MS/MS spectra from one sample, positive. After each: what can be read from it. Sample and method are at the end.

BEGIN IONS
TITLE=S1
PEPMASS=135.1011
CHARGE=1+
59.050 5 C3H7O+ loss of C3H8O2
73.065 100 C4H9O+ loss of C2H6O2
74.069 3
89.060 19 C4H9O2+ loss of C2H6O
END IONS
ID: Composition C6H15O3+; not identified further. tR 529 s.

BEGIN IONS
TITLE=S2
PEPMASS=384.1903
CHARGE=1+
70.066 40 C4H8N+
121.065 11 C8H9O+
167.082 27 C8H11N2O2+
200.106 100 C13H14NO+
224.107 58 C15H14NO+
252.100 76
253.099 29
297.110 27
298.117 78 C16H16N3O3+ loss of C5H10O
321.156 53
324.326 46
335.090 41
348.169 11 C21H22N3O2+ loss of 2 H2O
366.178 40
END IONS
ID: Likely formula C21H25N3O4 ([M+H]+, ion C21H26N3O4+). tR 513 s.

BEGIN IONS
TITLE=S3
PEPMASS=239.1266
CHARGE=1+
59.050 37 C3H7O+
81.070 4
89.060 4 C4H9O2+
91.054 4 C7H7+
95.086 3
103.075 11 C5H11O2+
105.034 100 C7H5O+
106.037 4
109.101 3
121.101 3
123.081 4 C8H11O+
147.116 3
149.024 5
163.075 81 C10H11O2+ loss of C3H8O2
END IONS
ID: Likely formula C13H18O4 ([M+H]+, ion C13H19O4+). tR 521 s.
Candidates for C13H18O4 [M+H]+, with the chance of each: 2-[2-(2-methoxyethoxy)ethoxy]-1-phenylethanone, COCCOCCOCC(=O)c1ccccc1, p=0.14 | 1-(2-hydroxypropoxy)propan-2-yl benzoate, CC(O)COCC(C)OC(=O)c1ccccc1, p=0.09 | something else, p=0.77

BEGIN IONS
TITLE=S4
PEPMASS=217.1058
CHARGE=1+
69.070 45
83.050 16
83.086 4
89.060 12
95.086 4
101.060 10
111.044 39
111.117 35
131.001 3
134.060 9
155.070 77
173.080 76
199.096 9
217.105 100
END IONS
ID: No confident match or formula. tR 511 s.

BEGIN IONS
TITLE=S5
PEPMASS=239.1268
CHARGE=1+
59.050 25 C3H7O+
83.013 7 C4H3O2+
103.076 7 C5H11O2+
105.033 100 C7H5O+
105.070 16 C8H9+
119.085 5 C9H11+
123.080 3
149.059 6 C9H9O2+ loss of C4H10O2
151.075 3
163.075 48 C10H11O2+ loss of C3H8O2
165.091 3
167.071 6 C9H11O3+ loss of C4H8O
207.102 3
239.126 32 C13H19O4+ (precursor)
END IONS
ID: Likely formula C13H18O4 ([M+H]+, ion C13H19O4+). tR 532 s.
Candidates for C13H18O4 [M+H]+, with the chance of each: 2-[2-(2-methoxyethoxy)ethoxy]-1-phenylethanone, COCCOCCOCC(=O)c1ccccc1, p=0.14 | 1-(2-hydroxypropoxy)propan-2-yl benzoate, CC(O)COCC(C)OC(=O)c1ccccc1, p=0.09 | something else, p=0.77

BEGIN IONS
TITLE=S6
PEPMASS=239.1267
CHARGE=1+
59.050 33 C3H7O+
91.054 5 C7H7+
95.086 2
103.076 8 C5H11O2+
105.034 100 C7H5O+
106.037 3
109.101 2
123.080 4 C8H11O+
149.059 3
163.075 82 C10H11O2+ loss of C3H8O2
164.078 5
END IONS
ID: Likely formula C13H18O4 ([M+H]+, ion C13H19O4+). tR 511 s.
Candidates for C13H18O4 [M+H]+, with the chance of each: 2-[2-(2-methoxyethoxy)ethoxy]-1-phenylethanone, COCCOCCOCC(=O)c1ccccc1, p=0.14 | 1-(2-hydroxypropoxy)propan-2-yl benzoate, CC(O)COCC(C)OC(=O)c1ccccc1, p=0.09 | something else, p=0.77

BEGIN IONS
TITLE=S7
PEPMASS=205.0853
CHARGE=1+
57.071 12 C4H9+
67.055 2
87.044 19 C4H7O2+
95.086 2
109.101 8
138.055 7
149.023 100 C8H5O3+ loss of C4H8
149.132 3
150.027 3
155.106 3
205.086 3 C12H13O3+ (precursor)
END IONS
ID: Composition C12H13O3+; not identified further. tR 525 s.

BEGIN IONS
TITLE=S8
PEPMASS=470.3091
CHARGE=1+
81.070 25 C6H9+
85.029 13 C4H5O2+
95.086 15 C7H11+
107.086 23 C8H11+
109.101 12 C8H13+
121.101 16 C9H13+
125.096 9 C8H13O+
133.101 12 C10H13+
149.132 11 C11H17+
229.194 13 C17H25+
255.210 76 C19H27+
256.214 12
273.220 100 C19H29O+
299.258 32 C18H35O3+
END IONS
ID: Likely formula C25H40O7 ([M+NH4]+, ion C25H44NO7+). tR 525 s.

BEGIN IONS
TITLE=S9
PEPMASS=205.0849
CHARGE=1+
57.071 12 C4H9+
87.044 40 C4H7O2+
149.023 100 C8H5O3+ loss of C4H8
150.027 6
187.112 2
END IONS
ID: Composition C12H13O3+; not identified further. tR 515 s.

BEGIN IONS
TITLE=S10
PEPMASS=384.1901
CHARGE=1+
70.066 38 C4H8N+
132.044 16 C8H6NO+
139.086 13 C7H11N2O+
167.081 16 C8H11N2O2+
200.106 100 C13H14NO+
224.106 52 C15H14NO+
252.100 82 C16H14NO2+
253.097 23 C15H13N2O2+
270.120 18
297.110 33 C16H15N3O3+•
298.117 80 C16H16N3O3+ loss of C5H10O
321.157 37
348.168 22 C21H22N3O2+ loss of 2 H2O
366.179 22 C21H24N3O3+ loss of H2O
END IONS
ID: Likely formula C21H25N3O4 ([M+H]+, ion C21H26N3O4+). tR 503 s.
Candidates for C21H25N3O4 [M+H]+, with the chance of each: C=CC(C)(C)C12Nc3ccccc3C1(O)CC1(O)C(=O)N3CCCC3C(=O)N12 (in silico), p=0.06 | CC(C)CC1N2C(=O)C3CCCN3C(=O)C2(O)CC12C(=O)Nc1ccccc12, p=0.03 | C=CC(C)(C)C1(CC2(O)NC(=O)C3CCCN3C2=O)C(=O)Nc2ccccc21 (in silico), p=0.03 | something else, p=0.88

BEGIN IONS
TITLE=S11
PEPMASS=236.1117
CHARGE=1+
81.070 10 C6H9+
89.060 17 C4H9O2+
93.071 11
95.086 15 C7H11+
101.060 46 C5H9O2+
109.101 16 C8H13+
121.101 11
127.111 15 C8H15O+
151.111 14
159.065 100 C7H11O4+ loss of C2H7NO2
175.147 15
187.039 17
205.049 47
219.065 49
END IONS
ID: Composition C9H18NO6+; not identified further. tR 538 s.
Candidates for C9H14O6 [M+NH4]+, with the chance of each: triacetin, CC(=O)OCC(COC(C)=O)OC(C)=O, p=0.39 | something else, p=0.61

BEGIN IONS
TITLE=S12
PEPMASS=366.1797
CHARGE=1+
113.071 13
121.065 16
176.107 24 C11H14NO+
178.122 15
190.122 8
235.143 19 C13H19N2O2+
254.117 8
279.112 11
280.106 8 C16H14N3O2+ loss of C5H10O
303.149 9 C20H19N2O+ loss of CH5NO2
321.158 100 C20H21N2O2+ loss of CH3NO
322.163 19
348.169 10 C21H22N3O2+ loss of H2O
366.180 24 C21H24N3O3+ (precursor)
END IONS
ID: C21H23N3O3, [M+H]+: Brevianamide A or an isomer (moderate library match). CC1(C)C2CC34CCCN3C(=O)C2(CC12Nc1ccccc1C2=O)NC4=O May be an in-source fragment of S10. tR 506 s.

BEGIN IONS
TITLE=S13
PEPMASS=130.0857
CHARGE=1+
73.065 12 C4H9O+ loss of C2H3NO
74.097 4 C4H12N+ loss of C2O2
84.045 8 C4H6NO+ loss of C2H6O
84.081 100 C5H10N+ loss of CH2O2
87.004 14
88.004 20
88.076 24 C4H10NO+ loss of C2H2O
88.112 11
89.060 45 C4H9O2+ loss of C2H3N
97.010 10
112.967 4
113.964 30
115.964 20
130.086 56 C6H12NO2+ (precursor)
END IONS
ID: Composition C6H12NO2+; not identified further. tR 528 s.

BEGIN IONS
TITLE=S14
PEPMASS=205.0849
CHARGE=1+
57.070 10 C4H9+
87.044 24 C4H7O2+
95.086 2
109.065 2
109.101 3
115.054 2
117.070 15 C9H9+ loss of C3H4O3
121.065 2
145.064 46 C10H9O+ loss of C2H4O2
149.023 100 C8H5O3+ loss of C4H8
150.026 3
163.939 8
173.059 24 C11H9O2+ loss of CH4O
205.086 10 C12H13O3+ (precursor)
END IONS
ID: Composition C12H13O3+; not identified further. tR 493 s.

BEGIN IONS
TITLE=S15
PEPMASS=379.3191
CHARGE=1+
57.070 32 C4H9+
67.055 57 C5H7+
69.070 16 C5H9+
81.070 99 C6H9+
83.086 30 C6H11+
93.070 53 C7H9+
95.086 100 C7H11+
107.085 42 C8H11+
109.101 50 C8H13+
121.065 27 C8H9O+
121.101 74 C9H13+
135.116 55 C10H15+
149.132 44 C11H17+
361.309 57 C24H41O2+ loss of H2O
END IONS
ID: Composition C24H43O3+; not identified further. tR 532 s.

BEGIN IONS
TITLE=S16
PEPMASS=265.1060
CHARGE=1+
95.086 8 C7H11+
117.070 17 C9H9+
145.064 73 C10H9O+
159.080 8 C11H11O+
173.059 100 C11H9O2+ loss of C3H8O3
177.090 19 C11H13O2+ loss of C3H4O3
187.074 9 C12H11O2+ loss of C2H6O3
190.062 47 C11H10O3+•
205.085 70 C12H13O3+ loss of C2H4O2
209.117 8 C12H17O3+ loss of C2O2
217.085 52 C13H13O3+ loss of CH4O2
219.173 8
236.069 44
247.023 43
END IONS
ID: Composition C14H17O5+; not identified further. tR 499 s.

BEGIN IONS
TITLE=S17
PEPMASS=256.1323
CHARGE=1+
59.050 4
81.071 3
91.054 28 C7H7+
95.086 4
105.034 100 C7H5O+
109.102 3
117.070 55 C9H9+
118.073 2
119.086 3
134.096 18 C9H12N+
161.132 2
163.075 27 C10H11O2+ loss of C6H7N
199.149 4
238.122 10 C16H16NO+ loss of H2O
END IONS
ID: Likely formula C16H17NO2 ([M+H]+, ion C16H18NO2+). tR 510 s.

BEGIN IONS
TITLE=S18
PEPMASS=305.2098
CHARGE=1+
69.070 95 C5H9+
70.074 6
81.070 5 C6H9+
93.070 5 C7H9+
95.086 10 C7H11+
111.117 100 C8H15+
112.120 12
121.101 5 C9H13+
151.039 11 C8H7O3+
187.075 6
227.179 4
269.189 4
286.219 16
287.199 13 C19H27O2+ loss of H2O
END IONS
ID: Composition C19H29O3+; not identified further. tR 494 s.

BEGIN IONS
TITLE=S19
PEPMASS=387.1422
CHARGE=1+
161.096 40 C11H13O+
181.049 29 C9H9O4+
215.071 8 C13H11O3+
249.090 9 C17H13O2+
309.112 16 C19H17O4+ loss of C2H6O3
313.107 79 C18H17O5+ loss of C3H6O2
313.143 17 C19H21O4+ loss of C2H2O3
314.110 8
318.083 8
325.327 9
341.100 100 C19H17O6+ loss of C2H6O
342.104 17
351.120 35 C21H19O5+ loss of 2 H2O
369.133 27 C21H21O6+ loss of H2O
END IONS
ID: Likely formula C21H22O7 ([M+H]+, ion C21H23O7+). tR 512 s.

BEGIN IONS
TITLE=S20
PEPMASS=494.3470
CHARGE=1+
81.070 24 C6H9+
83.086 32 C6H11+
95.086 100 C7H11+
113.096 42 C7H13O+
123.117 35 C9H15+
209.133 25 C16H17+
221.132 22 C17H17+
235.147 25 C18H19+
251.143 23 C18H19O+
269.154 26 C18H21O2+
281.158 15
281.190 24
283.169 31
311.199 28
END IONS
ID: Likely formula C28H44O6 ([M+NH4]+, ion C28H48NO6+). tR 518 s.

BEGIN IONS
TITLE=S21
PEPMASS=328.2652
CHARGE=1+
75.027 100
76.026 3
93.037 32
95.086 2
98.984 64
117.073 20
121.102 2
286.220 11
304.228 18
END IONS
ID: Unknown. tR 512 s.

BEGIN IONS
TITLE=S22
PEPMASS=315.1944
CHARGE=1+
81.070 75 C6H9+
91.054 81 C7H7+
95.086 86 C7H11+
145.101 79 C11H13+
159.116 69 C12H15+
171.116 63 C13H15+
197.132 62 C15H17+
209.131 63 C16H17+
211.147 64 C16H19+
241.194 75 C18H25+ loss of C2H2O3
251.178 100 C19H23+ loss of CH2O2 + H2O
253.194 71 C19H25+ loss of CH2O3
269.188 99 C19H25O+ loss of CH2O2
297.183 86 C20H25O2+ loss of H2O
END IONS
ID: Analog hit: a known compound | CC1(C(=O)O)CCCC2(C)C1CCC13CC(CCC21)C1(CO)OC31 | [M+H-H2O]+ | delta -2.0157 | -H2. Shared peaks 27, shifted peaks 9. That gives C20H27O3+. The formula is firmer than the structure. tR 530 s.

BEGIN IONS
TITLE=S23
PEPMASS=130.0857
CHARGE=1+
57.070 5 C4H9+ loss of C2H3NO2
73.065 22 C4H9O+ loss of C2H3NO
74.097 5 C4H12N+ loss of C2O2
84.045 6 C4H6NO+ loss of C2H6O
84.081 100 C5H10N+ loss of CH2O2
87.004 22
88.004 28
88.076 31 C4H10NO+ loss of C2H2O
88.112 16
89.060 42 C4H9O2+ loss of C2H3N
97.010 10
113.964 54
115.964 25
130.086 73 C6H12NO2+ (precursor)
END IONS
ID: Composition C6H12NO2+; not identified further. Class: Carboxylic acids and derivatives. tR 515 s.

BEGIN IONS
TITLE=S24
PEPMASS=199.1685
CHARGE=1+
67.055 9 C5H7+
69.070 100 C5H9+
74.097 37
81.070 18 C6H9+
83.086 8 C6H11+
95.086 17 C7H11+
96.961 27
100.076 10
107.951 9
111.117 49 C8H15+ loss of C4H8O2
114.971 24
128.951 32
135.945 25
158.961 13
END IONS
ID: Likely formula C12H22O2 ([M+H]+, ion C12H23O2+). tR 493 s.

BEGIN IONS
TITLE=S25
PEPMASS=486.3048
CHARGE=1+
85.029 13 C4H5O2+
95.086 12 C7H11+
107.086 10 C8H11+
147.116 13 C11H15+
197.133 10 C15H17+
225.164 10 C17H21+
227.180 24 C17H23+
229.195 13
243.211 17 C18H27+
253.194 40 C19H25+
261.220 16 C18H29O+
271.205 100
272.207 15
289.215 51 C19H29O2+
END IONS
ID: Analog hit: a known compound | CC1(CCOC2OC(CO)C(O)C(O)C2O)CCC23OC2(C1)C(O)CC1C(C)(C(=O)O)CCCC13C | [M+NH4]+ | delta -46.0055 | -CH2O2. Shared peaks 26, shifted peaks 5. That gives C25H40O8 ([M+NH4]+). Treat the relationship as a lead only. tR 496 s.

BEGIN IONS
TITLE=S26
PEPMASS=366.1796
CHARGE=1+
113.071 19 C5H9N2O+
121.064 6 C8H9O+
130.065 5 C9H8N+
176.107 17 C11H14NO+
177.114 5
178.122 19 C11H16NO+
190.122 8 C12H16NO+
235.143 7 C13H19N2O2+
254.117 10 C16H16NO2+
279.112 14 C17H15N2O2+ loss of C4H9NO
296.101 11 C16H14N3O3+ loss of C5H10
321.158 100 C20H21N2O2+ loss of CH3NO
322.163 18
366.179 17 C21H24N3O3+ (precursor)
END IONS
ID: Likely formula C21H23N3O3 ([M+H]+, ion C21H24N3O3+). tR 517 s.
Candidates for C21H23N3O3 [M+H]+, with the chance of each: Brevianamide C, CC(C)C1CC23CCCN2C(=O)C1(C=C1Nc2ccccc2C1=O)NC3=O, p=0.21 | Brevianamide D, CC(C)C1CC2(C=C3Nc4ccccc4C3=O)NC(=O)C13CCCN3C2=O, p=0.08 | Brevianamide A, CC1(C)C2CC34CCCN3C(=O)C2(CC12Nc1ccccc1C2=O)N=C4O, p=0.07 | something else, p=0.64

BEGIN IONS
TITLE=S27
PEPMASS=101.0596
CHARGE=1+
55.055 98 C4H7+ loss of CH2O2
56.965 57
57.071 11 C4H9+ loss of CO2
58.066 8
59.050 38 C3H7O+ loss of C2H2O
59.061 32
60.045 17
61.029 10 C2H5O2+ loss of C3H4
74.061 36
74.097 34
79.018 14
83.049 50 C5H7O+ loss of H2O
88.024 12
101.060 100 C5H9O2+ (precursor)
END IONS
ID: Likely formula C5H8O2 ([M+H]+, ion C5H9O2+). tR 496 s.
Candidates for C5H8O2 [M+H]+, with the chance of each: Acetylacetone, CC(=O)CC(C)=O, p=0.21 | Gamma-Valerolactone, CC1CCC(=O)O1, p=0.04 | 3,3-Dimethylacrylic acid, CC(C)=CC(=O)O, p=0.04 | Glutaraldehyde, O=CCCCC=O, p=0.04 | Tiglic acid, CC=C(C)C(=O)O, p=0.03 | something else, p=0.64

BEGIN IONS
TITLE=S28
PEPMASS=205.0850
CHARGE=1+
57.071 10 C4H9+
87.044 20 C4H7O2+
109.101 2
145.065 7 C10H9O+ loss of C2H4O2
149.023 100 C8H5O3+ loss of C4H8
150.026 6
163.940 6
187.076 2
205.086 3 C12H13O3+ (precursor)
END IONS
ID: Composition C12H13O3+; not identified further. tR 504 s.

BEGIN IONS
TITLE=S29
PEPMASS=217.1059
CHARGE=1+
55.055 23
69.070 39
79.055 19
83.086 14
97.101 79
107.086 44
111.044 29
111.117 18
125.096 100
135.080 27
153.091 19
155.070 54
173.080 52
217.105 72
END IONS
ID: Not annotated. tR 522 s.

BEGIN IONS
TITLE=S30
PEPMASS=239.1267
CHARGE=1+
59.050 36 C3H7O+
81.070 11 C6H9+
91.054 7 C7H7+
103.075 11 C5H11O2+
105.033 100 C7H5O+
117.070 8 C9H9+
119.085 5 C9H11+
132.044 12
149.023 9
149.060 8 C9H9O2+ loss of C4H10O2
163.075 66 C10H11O2+ loss of C3H8O2
208.076 14
221.117 9 C13H17O3+ loss of H2O
239.127 18 C13H19O4+ (precursor)
END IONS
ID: Likely formula C13H18O4 ([M+H]+, ion C13H19O4+). tR 498 s.
Candidates for C13H18O4 [M+H]+, with the chance of each: 2-[2-(2-methoxyethoxy)ethoxy]-1-phenylethanone, COCCOCCOCC(=O)c1ccccc1, p=0.14 | 1-(2-hydroxypropoxy)propan-2-yl benzoate, CC(O)COCC(C)OC(=O)c1ccccc1, p=0.09 | something else, p=0.77

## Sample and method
Organisms in the study include: Bacteria, Fungi
MS platform: Q Exactive Plus
Preparation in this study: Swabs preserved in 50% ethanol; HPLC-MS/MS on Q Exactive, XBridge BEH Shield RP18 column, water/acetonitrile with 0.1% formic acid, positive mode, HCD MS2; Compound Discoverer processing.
Material: building material coupon swab
Setting: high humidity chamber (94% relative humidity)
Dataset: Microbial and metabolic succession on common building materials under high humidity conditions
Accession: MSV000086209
